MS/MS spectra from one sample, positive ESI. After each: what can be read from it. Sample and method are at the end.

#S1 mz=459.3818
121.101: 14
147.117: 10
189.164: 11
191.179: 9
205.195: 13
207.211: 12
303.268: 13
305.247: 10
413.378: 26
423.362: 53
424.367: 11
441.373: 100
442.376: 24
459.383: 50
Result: Ion formula C30H51O3+; adduct and structure open. (p = 1.00). Retention 11.4 min.
Peak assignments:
  189.164 C14H21+
  191.179 C14H23+
  205.195 C15H25+
  207.211 C15H27+
  303.268 C21H35O+
  305.247 C20H33O2+
  413.378 C29H49O+ (CH2O2 lost)
  423.362 C30H47O+ (2 H2O lost)
  441.373 C30H49O2+ (H2O lost)
  459.383 C30H51O3+ (precursor)

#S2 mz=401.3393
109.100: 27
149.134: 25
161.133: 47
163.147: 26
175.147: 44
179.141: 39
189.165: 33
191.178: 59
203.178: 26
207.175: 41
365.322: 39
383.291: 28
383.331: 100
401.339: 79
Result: Ion formula C27H45O2+; adduct and structure open. (p = 1.00). Retention 11.4 min.
Peak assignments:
  109.100 C8H13+
  179.141 C12H19O+
  189.165 C14H21+
  191.178 C14H23+
  203.178 C15H23+
  207.175 C14H23O+
  365.322 C27H41+ (2 H2O lost)
  383.331 C27H43O+ (H2O lost)
  401.339 C27H45O2+ (precursor)

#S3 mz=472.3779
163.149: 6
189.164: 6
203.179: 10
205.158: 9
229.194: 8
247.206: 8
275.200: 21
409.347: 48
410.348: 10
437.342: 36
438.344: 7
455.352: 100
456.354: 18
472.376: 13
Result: Ion C30H50NO3+, likely [M+NH4]+ of C30H46O3; structure open. (p = 0.93). Retention 11.5 min.
Peak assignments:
  189.164 C14H21+
  203.179 C15H23+
  205.158 C14H21O+
  229.194 C17H25+
  247.206 C17H27O+
  275.200 C18H27O2+
  409.347 C29H45O+ (CH5NO2 lost)
  437.342 C30H45O2+ (H2O + NH3 lost)
  455.352 C30H47O3+ (NH3 lost)
  472.376 C30H50NO3+ (precursor)

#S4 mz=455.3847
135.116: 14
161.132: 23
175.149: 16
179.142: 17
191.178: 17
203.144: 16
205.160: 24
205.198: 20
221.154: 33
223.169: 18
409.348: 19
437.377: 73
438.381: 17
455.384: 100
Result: Ion formula C31H51O2+; adduct and structure open. (p = 1.00). Retention 11.5 min.
Peak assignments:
  179.142 C12H19O+
  191.178 C14H23+
  203.144 C14H19O+
  205.160 C14H21O+
  221.154 C14H21O2+
  223.169 C14H23O2+
  409.348 C29H45O+ (C2H6O lost)
  437.377 C31H49O+ (H2O lost)
  455.384 C31H51O2+ (precursor)

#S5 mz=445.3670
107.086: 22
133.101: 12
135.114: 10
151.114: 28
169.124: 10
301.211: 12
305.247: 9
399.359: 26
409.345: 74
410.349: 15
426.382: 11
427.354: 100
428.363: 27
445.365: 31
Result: Ion formula C29H49O3+; adduct and structure open. (p = 0.97). Retention 11.5 min.
Peak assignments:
  107.086 C8H11+
  305.247 C20H33O2+
  399.359 C28H47O+ (CH2O2 lost)
  409.345 C29H45O+ (2 H2O lost)
  427.354 C29H47O2+ (H2O lost)
  445.365 C29H49O3+ (precursor)

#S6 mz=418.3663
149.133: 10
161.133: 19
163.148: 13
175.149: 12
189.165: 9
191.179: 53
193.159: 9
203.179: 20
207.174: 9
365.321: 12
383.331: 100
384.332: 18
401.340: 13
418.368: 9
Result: Ion C27H48NO2+, likely [M+NH4]+ of C27H44O2; structure open. (p = 0.98). Retention 11.7 min.
Peak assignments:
  189.165 C14H21+
  191.179 C14H23+
  193.159 C13H21O+
  203.179 C15H23+
  207.174 C14H23O+
  365.321 C27H41+ (2 H2O + NH3 lost)
  383.331 C27H43O+ (H2O + NH3 lost)
  401.340 C27H45O2+ (NH3 lost)
  418.368 C27H48NO2+ (precursor)

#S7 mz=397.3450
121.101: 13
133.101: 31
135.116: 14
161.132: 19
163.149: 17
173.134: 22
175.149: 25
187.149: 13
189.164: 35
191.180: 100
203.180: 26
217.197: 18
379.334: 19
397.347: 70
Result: Ion formula C28H45O+; adduct and structure open. (p = 0.99). Retention 11.8 min.
Peak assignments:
  173.134 C13H17+
  187.149 C14H19+
  189.164 C14H21+
  191.180 C14H23+
  203.180 C15H23+
  379.334 C28H43+ (H2O lost)
  397.347 C28H45O+ (precursor)

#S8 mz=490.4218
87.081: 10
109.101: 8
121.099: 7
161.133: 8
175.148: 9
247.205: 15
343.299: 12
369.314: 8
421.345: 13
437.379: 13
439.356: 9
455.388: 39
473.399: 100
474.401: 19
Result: Ion C31H56NO3+, likely [M+NH4]+ of C31H52O3; structure open. (p = 0.96). Retention 11.9 min.
Peak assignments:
  87.081 C5H11O+
  109.101 C8H13+
  247.205 C17H27O+
  343.299 C24H39O+
  437.379 C31H49O+ (2 H2O + NH3 lost)
  455.388 C31H51O2+ (H2O + NH3 lost)
  473.399 C31H53O3+ (NH3 lost)

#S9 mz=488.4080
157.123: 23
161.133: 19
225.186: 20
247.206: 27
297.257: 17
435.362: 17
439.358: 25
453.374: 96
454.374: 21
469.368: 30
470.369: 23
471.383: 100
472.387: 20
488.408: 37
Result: Formula C31H50O3 ([M+NH4]+), rings plus double bonds: 7. No structure assigned. Retention 12.0 min.
Peak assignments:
  157.123 C9H17O2+
  225.186 C14H25O2+
  247.206 C17H27O+
  297.257 C22H33+
  435.362 C31H47O+ (2 H2O + NH3 lost)
  439.358 C30H47O2+ (CH7NO lost)
  453.374 C31H49O2+ (H2O + NH3 lost)
  471.383 C31H51O3+ (NH3 lost)
  488.408 C31H54NO3+ (precursor)

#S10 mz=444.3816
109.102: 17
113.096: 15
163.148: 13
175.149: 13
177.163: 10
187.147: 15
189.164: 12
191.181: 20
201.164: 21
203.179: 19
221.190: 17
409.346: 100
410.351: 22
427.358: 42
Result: Ion C29H50NO2+, likely [M+NH4]+ of C29H46O2; structure open. (p = 0.95). Retention 12.1 min.
Peak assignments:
  109.102 C8H13+
  113.096 C7H13O+
  177.163 C13H21+
  187.147 C14H19+
  189.164 C14H21+
  191.181 C14H23+
  201.164 C15H21+
  203.179 C15H23+
  221.190 C15H25O+
  409.346 C29H45O+ (H2O + NH3 lost)
  427.358 C29H47O2+ (NH3 lost)

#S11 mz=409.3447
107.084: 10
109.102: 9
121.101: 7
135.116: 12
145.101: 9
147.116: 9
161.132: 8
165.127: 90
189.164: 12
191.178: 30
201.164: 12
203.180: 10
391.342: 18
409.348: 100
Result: Ion formula C29H45O+; adduct and structure open. (p = 0.98). Retention 12.1 min.
Peak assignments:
  107.084 C8H11+
  109.102 C8H13+
  145.101 C11H13+
  165.127 C11H17O+
  189.164 C14H21+
  191.178 C14H23+
  201.164 C15H21+
  203.180 C15H23+
  409.348 C29H45O+ (precursor)

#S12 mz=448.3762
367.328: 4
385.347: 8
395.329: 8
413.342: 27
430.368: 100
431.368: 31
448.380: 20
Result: Ion formula C28H50NO3+; adduct and structure open. (p = 0.94). Retention 12.1 min.
Peak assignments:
  385.347 C27H45O+ (CH5NO2 lost)
  395.329 C28H43O+ (2 H2O + NH3 lost)
  413.342 C28H45O2+ (H2O + NH3 lost)
  430.368 C28H48NO2+ (H2O lost)
  448.380 C28H50NO3+ (precursor)

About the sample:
Source given for the study: eudicotyledons
Instrument: Maxis II q-TOF
Study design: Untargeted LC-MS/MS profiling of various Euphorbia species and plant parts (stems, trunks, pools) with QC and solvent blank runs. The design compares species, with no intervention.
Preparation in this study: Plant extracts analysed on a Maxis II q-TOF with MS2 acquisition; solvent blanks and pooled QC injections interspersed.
Project: Various plant parts
MassIVE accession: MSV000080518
